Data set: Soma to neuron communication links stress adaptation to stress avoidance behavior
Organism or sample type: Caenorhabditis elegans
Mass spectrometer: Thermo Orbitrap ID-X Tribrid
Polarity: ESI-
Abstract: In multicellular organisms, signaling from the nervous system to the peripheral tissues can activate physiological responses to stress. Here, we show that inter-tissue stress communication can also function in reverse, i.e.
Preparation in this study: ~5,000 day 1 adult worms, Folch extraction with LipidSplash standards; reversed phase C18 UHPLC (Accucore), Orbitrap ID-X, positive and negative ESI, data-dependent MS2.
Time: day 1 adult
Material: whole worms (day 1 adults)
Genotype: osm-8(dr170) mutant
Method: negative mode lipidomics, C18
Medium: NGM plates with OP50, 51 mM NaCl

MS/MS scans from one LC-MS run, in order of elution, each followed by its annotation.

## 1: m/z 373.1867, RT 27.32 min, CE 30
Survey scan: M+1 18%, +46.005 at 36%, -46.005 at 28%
52.9361[29]; 59.0139[100] [C2H3O2-]; 87.0089[52] [C3H3O3-]; 97.0666[29] [C6H9O-]; 99.9705[26]; 143.0711[33] [C7H11O3-]
Result: The ion is C18H29O8-.

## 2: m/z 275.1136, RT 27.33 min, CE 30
59.0138[100] [C2H3O2-]; 143.0711[53] [C7H11O3-]; 222.9838[34]; 257.7487[42]
Result: The ion is C12H19O7-.

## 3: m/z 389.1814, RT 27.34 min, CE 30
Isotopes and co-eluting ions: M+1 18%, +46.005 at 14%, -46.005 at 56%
59.0137[100] [C2H3O2-]; 99.0447[21] [C5H7O2-]; 135.1187[13] [C10H15-]; 178.0754[13]; 178.9415[16]
Result: The ion is C18H29O9-.

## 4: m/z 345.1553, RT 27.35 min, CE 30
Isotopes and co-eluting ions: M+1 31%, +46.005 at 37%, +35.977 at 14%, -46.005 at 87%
59.0139[100] [C2H3O2-]; 79.0759[15]; 87.0088[30] [C3H3O3-]; 97.0660[18] [C6H9O-]; 345.1554[24] [C16H25O8- precursor]
Result: The ion is C16H25O8-.

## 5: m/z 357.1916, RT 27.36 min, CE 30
58.9455[34]; 59.0139[100] [C2H3O2-]; 87.0089[54] [C3H3O3-]; 355.2075[30]
Result: The ion is C18H29O7-.

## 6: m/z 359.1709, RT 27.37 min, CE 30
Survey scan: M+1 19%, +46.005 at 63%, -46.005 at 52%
57.0345[9] [C3H5O-]; 59.0138[100] [C2H3O2-]; 61.9884[3]; 73.0294[6] [C3H5O2-]; 87.0086[14] [C3H3O3-]; 87.0452[7] [C4H7O2-]; 97.0658[7] [C6H9O-]; 99.0451[7] [C5H7O2-]; 111.0452[4]; 112.9858[3]; 113.0607[8] [C6H9O2-]; 143.0712[5] [C7H11O3-]; 194.9396[5]; 201.0242[4]; 217.0030[19]; 276.9383[6]; 299.1496[6] [C15H23O6- (loss of C2H4O2)]; 359.1702[4] [C17H27O8- precursor]
Result: The ion is C17H27O8-.

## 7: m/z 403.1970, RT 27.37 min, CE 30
57.0342[25] [C3H5O-]; 59.0138[100] [C2H3O2-]; 113.0611[28] [C6H9O2-]; 197.0699[24]; 198.9260[24]; 373.4558[25]; 403.1966[32] [C19H31O9- precursor]
Result: The ion is C19H31O9-.

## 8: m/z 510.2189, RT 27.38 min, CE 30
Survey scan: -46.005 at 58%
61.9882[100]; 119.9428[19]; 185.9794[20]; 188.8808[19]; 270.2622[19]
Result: No annotation.

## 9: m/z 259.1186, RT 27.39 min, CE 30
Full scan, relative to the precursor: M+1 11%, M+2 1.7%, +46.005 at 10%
57.0346[26] [C3H5O-]; 59.0140[64] [C2H3O2-]; 87.0086[100] [C3H3O3-]; 259.1190[65] [C12H19O6- precursor]
Result: The ion is C12H19O6-.

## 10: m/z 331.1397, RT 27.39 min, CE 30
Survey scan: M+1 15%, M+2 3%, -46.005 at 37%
59.0138[100] [C2H3O2-]; 113.0608[10] [C6H9O2-]; 271.1197[17] [C13H19O6- (loss of C2H4O2)]
Result: The ion is C15H23O8-.

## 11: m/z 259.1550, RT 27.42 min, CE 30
59.0139[67] [C2H3O2-]; 87.0084[100] [C3H3O3-]; 130.0963[18]; 176.0810[18]; 259.1539[42] [C13H23O5- precursor]
Result: The ion is C13H23O5-.

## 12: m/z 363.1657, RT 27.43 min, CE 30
57.0344[62] [C3H5O-]; 59.0140[100] [C2H3O2-]; 146.0144[55]; 291.2691[49]
Result: The ion is C16H27O9-.

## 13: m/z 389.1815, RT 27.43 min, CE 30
59.0138[100] [C2H3O2-]; 77.9103[15]; 83.0175[16]; 116.1372[16]
Result: The ion is C18H29O9-.

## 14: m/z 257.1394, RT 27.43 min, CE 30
87.0088[40] [C3H3O3-]; 137.0612[36] [C8H9O2-]; 153.0927[38] [C9H13O2-]; 197.1061[30]; 257.1407[100] [C13H21O5- precursor]
Result: The ion is C13H21O5-.

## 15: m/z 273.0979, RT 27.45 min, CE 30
59.0139[65] [C2H3O2-]; 67.9224[36]; 87.0087[39] [C3H3O3-]; 213.0772[100] [C10H13O5- (loss of C2H4O2)]; 273.0998[71] [C12H17O7- precursor]
Result: The ion is C12H17O7-.

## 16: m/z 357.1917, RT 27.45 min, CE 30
59.0138[100] [C2H3O2-]; 64.9686[34]; 87.0087[60] [C3H3O3-]; 143.8357[32]; 357.1927[46] [C18H29O7- precursor]
Result: The ion is C18H29O7-.

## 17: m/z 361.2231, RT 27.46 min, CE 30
56.0359[25]; 59.0138[100] [C2H3O2-]; 92.1217[20]; 99.0459[22] [C5H7O2-]; 202.9506[20]
Result: The ion is C18H33O7-.

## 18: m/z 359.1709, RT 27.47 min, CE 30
57.0344[8] [C3H5O-]; 59.0138[100] [C2H3O2-]; 61.9884[3]; 73.0295[4] [C3H5O2-]; 87.0086[14] [C3H3O3-]; 87.0450[7] [C4H7O2-]; 97.0658[9] [C6H9O-]; 99.0448[8] [C5H7O2-]; 112.9857[3]; 113.0608[10] [C6H9O2-]; 127.0766[3]; 129.0559[3]; 143.0715[5] [C7H11O3-]; 194.9369[4]; 201.0244[5]; 217.0031[16]; 276.9380[7]; 299.1514[4]
Result: The ion is C17H27O8-.

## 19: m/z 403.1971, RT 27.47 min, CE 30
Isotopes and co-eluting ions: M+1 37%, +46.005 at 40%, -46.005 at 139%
57.0346[33] [C3H5O-]; 59.0139[100] [C2H3O2-]; 97.0663[30] [C6H9O-]; 113.0613[42] [C6H9O2-]; 128.8512[28]; 168.8209[28]; 350.6830[30]; 364.0965[30]
Result: The ion is C19H31O9-.

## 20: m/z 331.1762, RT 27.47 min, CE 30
51.0161[8]; 59.0138[100] [C2H3O2-]; 87.0089[9] [C3H3O3-]; 113.8987[8]; 224.7771[8]; 271.1181[11] [C13H19O6- (loss of C3H8O)]; 331.1745[11] [C16H27O7- precursor]
Result: The ion is C16H27O7-.

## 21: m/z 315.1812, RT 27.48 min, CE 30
59.0137[100] [C2H3O2-]; 87.0084[28] [C3H3O3-]; 315.1841[20] [C16H27O6- precursor]
Result: The ion is C16H27O6-.

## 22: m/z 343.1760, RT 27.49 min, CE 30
59.0139[100] [C2H3O2-]; 63.0670[38]; 87.0088[53] [C3H3O3-]; 230.0423[37] [C9H10O7-•]
Result: The ion is C17H27O7-.

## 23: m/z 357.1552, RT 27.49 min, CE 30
59.0139[100] [C2H3O2-]; 87.0087[41] [C3H3O3-]; 118.8910[29]; 229.9051[26]
Result: The ion is C17H25O8-.

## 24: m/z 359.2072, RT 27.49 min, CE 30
59.0139[100] [C2H3O2-]; 87.0087[18] [C3H3O3-]; 87.0455[23] [C4H7O2-]; 99.0458[16] [C5H7O2-]; 184.1884[17]
Result: The ion is C18H31O7-.

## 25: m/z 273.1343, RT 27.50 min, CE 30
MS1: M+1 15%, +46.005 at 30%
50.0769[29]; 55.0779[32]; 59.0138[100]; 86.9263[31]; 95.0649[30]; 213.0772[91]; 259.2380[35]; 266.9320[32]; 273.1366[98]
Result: Not annotated.

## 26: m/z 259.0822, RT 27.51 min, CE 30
57.0348[28] [C3H5O-]; 59.0139[83] [C2H3O2-]; 70.9776[25]; 87.0089[100] [C3H3O3-]; 103.8856[29]; 130.9283[27]
Result: The ion is C11H15O7-.

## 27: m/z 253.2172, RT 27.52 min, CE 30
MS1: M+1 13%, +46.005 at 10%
80.9293[11]; 171.1055[14]; 209.1551[28] [C13H21O2- (loss of C3H8)]; 253.2168[100] [C16H29O2- precursor]
Result: The ion is C16H29O2-.

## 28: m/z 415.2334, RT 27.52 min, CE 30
59.0137[100] [C2H3O2-]; 59.9257[22]; 70.0169[22]; 84.1055[23]; 87.0087[31] [C3H3O3-]; 143.0711[24] [C7H11O3-]; 162.9446[22]
Result: The ion is C21H35O8-.

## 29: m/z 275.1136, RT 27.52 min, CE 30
59.0139[100] [C2H3O2-]; 91.9372[48]; 94.1098[43]; 115.9362[48]; 143.0716[69] [C7H11O3-]
Result: The ion is C12H19O7-.
